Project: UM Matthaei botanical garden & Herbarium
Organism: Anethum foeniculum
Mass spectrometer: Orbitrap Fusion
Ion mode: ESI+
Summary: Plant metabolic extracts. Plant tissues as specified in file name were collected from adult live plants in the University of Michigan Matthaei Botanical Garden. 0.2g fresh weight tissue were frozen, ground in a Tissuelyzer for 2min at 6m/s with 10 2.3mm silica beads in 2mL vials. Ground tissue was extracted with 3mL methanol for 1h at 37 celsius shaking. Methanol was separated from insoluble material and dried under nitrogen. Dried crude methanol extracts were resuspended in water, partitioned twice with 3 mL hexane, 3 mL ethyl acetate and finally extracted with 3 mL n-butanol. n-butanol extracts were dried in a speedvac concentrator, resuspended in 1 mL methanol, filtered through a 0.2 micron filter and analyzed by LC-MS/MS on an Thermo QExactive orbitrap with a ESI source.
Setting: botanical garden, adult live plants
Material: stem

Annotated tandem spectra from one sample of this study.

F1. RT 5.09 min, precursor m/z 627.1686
52.0660 | 31 / 82.9118 | 39
164.1063 | 67 / 258.0410 | 32
261.7657 | 36 / 271.0420 | 43 C9H12NaO8+
274.1252 | 34 / 303.0693 | 45 C10H16NaO9+
334.6564 | 111 / 334.6958 | 68
379.1162 | 74 / 427.0485 | 38
541.1665 | 384 C26H30NaO11+ (C3H2O3 lost) / 577.5001 | 41
583.1788 | 1000 C28H32NaO12+ (CO2 lost) / 604.3226 | 43
627.1670 | 1000 precursor
Assignment: Ion C29H32NaO14+, likely [M+Na]+ of C29H32O14; structure open. (p = 0.96).
Ranked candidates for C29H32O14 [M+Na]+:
  21% CC(C)=CCc1c(OC2OC(COC(=O)CC(=O)O)C(O)C(O)C2O)cc(O)c2c1OC(c1ccc(O)cc1)C(O)C2=O
  3% COc1cc(C2OCC3C(c4ccc5c(c4)OCO5)OCC23)ccc1OC1OC(COC(=O)CC(=O)O)C(O)C(O)C1O (in silico)
  76% other

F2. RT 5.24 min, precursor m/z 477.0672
82.9149 | 48 / 85.0288 | 67 C4H5O2+
95.0128 | 86 C5H3O2+ / 95.0192 | 37
153.0181 | 867 C7H5O4+ / 169.9646 | 43
171.0297 | 52 C7H7O5+ / 191.0353 | 53
231.0285 | 47 C12H7O5+ / 243.0283 | 90 C13H7O5+
273.0396 | 57 C14H9O6+ / 288.3372 | 49
289.0345 | 214 C14H9O7+ / 297.0884 | 51
301.0316 | 71 / 313.0319 | 74
318.0368 | 142 C15H10O8+• / 319.0435 | 154
327.0494 | 71 C17H11O7+ / 329.8362 | 48
334.6699 | 130 / 334.7305 | 53
339.0473 | 84 / 343.0446 | 462 C17H11O8+
367.0457 | 157 C19H11O8+ / 369.0585 | 81
379.0464 | 42 C20H11O8+ (CH6O5 lost) / 385.0543 | 220 C19H13O9+ (C2H4O4 lost)
395.0408 | 114 C20H11O9+ (CH6O4 lost) / 397.0530 | 196
401.9900 | 53 / 413.0494 | 128 C20H13O10+ (CH2O2 + H2O lost)
422.7194 | 47 / 441.0453 | 310 C21H13O11+ (2 H2O lost)
459.0580 | 118 C21H15O12+ (H2O lost) / 477.0657 | 1000 precursor
Assignment: Composition C21H17O13+; not identified further. (p = 0.99)

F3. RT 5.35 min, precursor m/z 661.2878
138.0910 | 85 C8H12NO+ / 140.1070 | 106 C8H14NO+
287.1017 | 41 C15H15N2O4+ / 299.1022 | 83 C16H15N2O4+
418.1759 | 54 C24H24N3O4+ / 422.1713 | 43 C23H24N3O5+
442.1962 | 74 C23H28N3O6+ / 450.2026 | 45 C25H28N3O5+
464.1827 | 57 C25H26N3O6+ / 476.1810 | 142 C26H26N3O6+
494.1917 | 1000 C26H28N3O7+ / 496.2079 | 260 C26H30N3O7+
633.2916 | 80 C34H41N4O8+ (CO lost) / 661.2850 | 78 precursor
Assignment: Ion C35H41N4O9+, likely [M+H]+ of C35H40N4O9; structure open. (p = 0.93)

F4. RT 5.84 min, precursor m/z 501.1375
82.9141 | 38 / 87.9887 | 33
118.9865 | 33 / 159.0655 | 39
224.7452 | 39 / 253.0830 | 340 C14H14NaO3+
334.7413 | 40 / 334.7770 | 121
334.8469 | 54 / 415.1361 | 720 C20H24NaO8+ (C3H2O3 lost)
422.8618 | 58 / 439.1350 | 52 C22H24NaO8+ (CH2O3 lost)
457.1463 | 1000 C22H26NaO9+ (CO2 lost) / 501.1363 | 726 precursor
Assignment: Ion C23H26NaO11+, likely [M+Na]+ of C23H26O11; structure open. (p = 0.97)

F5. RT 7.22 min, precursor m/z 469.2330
67.0548 | 42 C5H7+ / 81.0704 | 50 C6H9+
95.0859 | 58 C7H11+ / 109.1015 | 51 C8H13+
134.9816 | 1000 CH5NaO4P+ / 335.2569 | 429
357.2388 | 165 / 469.2325 | 393 precursor
Assignment: Ion C22H39NaO7P+, likely [M+Na]+ of C22H39O7P; structure open. (p = 0.95)

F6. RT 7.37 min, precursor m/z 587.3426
55.0550 | 165 C4H7+ / 57.0707 | 36
73.0654 | 220 C4H9O+ / 81.0704 | 34
95.0859 | 76 C7H11+ / 107.0856 | 42 C8H11+
109.1014 | 355 C8H13+ / 119.0856 | 200 C9H11+
121.1010 | 57 C9H13+ / 123.0806 | 34
129.1274 | 265 C8H17O+ / 133.1013 | 74 C10H13+
135.1167 | 497 C10H15+ / 137.0959 | 49 C9H13O+
149.1326 | 35 / 151.1481 | 41 C11H19+
159.0647 | 31 / 175.1479 | 297 C13H19+
193.1586 | 489 C13H21O+ / 211.1690 | 1000 C13H23O2+
213.0389 | 31 / 231.0488 | 69
249.0599 | 32
Assignment: Composition C30H51O11+; not identified further. (p = 0.93)

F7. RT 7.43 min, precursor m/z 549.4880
55.0550 | 95 C4H7+ / 57.0706 | 303 C4H9+
67.0548 | 48 C5H7+ / 69.0705 | 246 C5H9+
71.0861 | 281 C5H11+ / 81.0704 | 128 C6H9+
82.9151 | 18 / 83.0860 | 421 C6H11+
85.1016 | 184 C6H13+ / 93.0702 | 16 C7H9+
95.0859 | 203 C7H11+ / 97.1015 | 354 C7H13+
99.1171 | 14 / 109.1013 | 141 C8H13+
111.1171 | 156 C8H15+ / 121.1014 | 14 C9H13+
123.1170 | 62 C9H15+ / 125.1323 | 48 C9H17+
135.0802 | 92 / 137.1321 | 51 C10H17+
139.1479 | 18 / 151.1472 | 13
163.0725 | 22 / 177.0883 | 59
179.1022 | 14 / 207.0989 | 62
221.2263 | 14 / 223.1294 | 19
239.2366 | 140 C16H31O+ / 253.1399 | 64
269.1356 | 18 / 325.1799 | 25
356.3559 | 14 / 470.9892 | 14
549.4871 | 1000 precursor
Assignment: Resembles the [M+H-H2O]+ spectrum of DG 34:1 (m/z 577.5190); the precursor differs by -C2H4. Ion formula C35H65O4+. The formula is firmer than the structure.

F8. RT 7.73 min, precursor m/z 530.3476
85.0653 | 65 C5H9O+ / 111.0806 | 64 C7H11O+
127.0752 | 33 / 133.1011 | 1000 C10H13+
147.0802 | 36 / 149.0960 | 204 C10H13O+
153.0910 | 98 C9H13O2+ / 171.1014 | 267 C9H15O3+
189.1119 | 270 C9H17O4+ / 337.2002 | 49 C19H29O5+
485.2880 | 43 C29H41O6+ (C2H7N lost)
Assignment: Ion C31H48NO6+, likely [M+NH4]+ of C31H44O6; structure open. (p = 0.90)

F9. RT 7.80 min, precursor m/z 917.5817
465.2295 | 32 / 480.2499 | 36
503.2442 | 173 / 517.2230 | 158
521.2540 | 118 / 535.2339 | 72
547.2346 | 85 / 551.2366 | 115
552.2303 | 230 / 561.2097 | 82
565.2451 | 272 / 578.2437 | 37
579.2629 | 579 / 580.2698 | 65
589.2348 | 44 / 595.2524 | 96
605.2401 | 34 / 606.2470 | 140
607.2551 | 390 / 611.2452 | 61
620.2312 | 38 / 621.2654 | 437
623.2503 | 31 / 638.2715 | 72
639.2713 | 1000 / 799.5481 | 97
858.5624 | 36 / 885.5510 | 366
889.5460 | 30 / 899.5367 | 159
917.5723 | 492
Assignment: Unassigned.

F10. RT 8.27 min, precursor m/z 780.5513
81.0703 | 51 C6H9+ / 86.0968 | 310 C5H12N+
95.0858 | 63 C7H11+ / 109.1014 | 39
121.1013 | 39 / 146.9816 | 819 C2H5NaO4P+
184.0731 | 1000 / 262.2525 | 364 C18H32N+
575.5030 | 176 / 597.4844 | 545
600.5699 | 66 / 602.5878 | 30
721.4787 | 252 C39H71NaO8P+ (C3H9N lost) / 780.5406 | 285
Assignment: Composition C42H80NNaO8P+; not identified further. (p = 0.99)
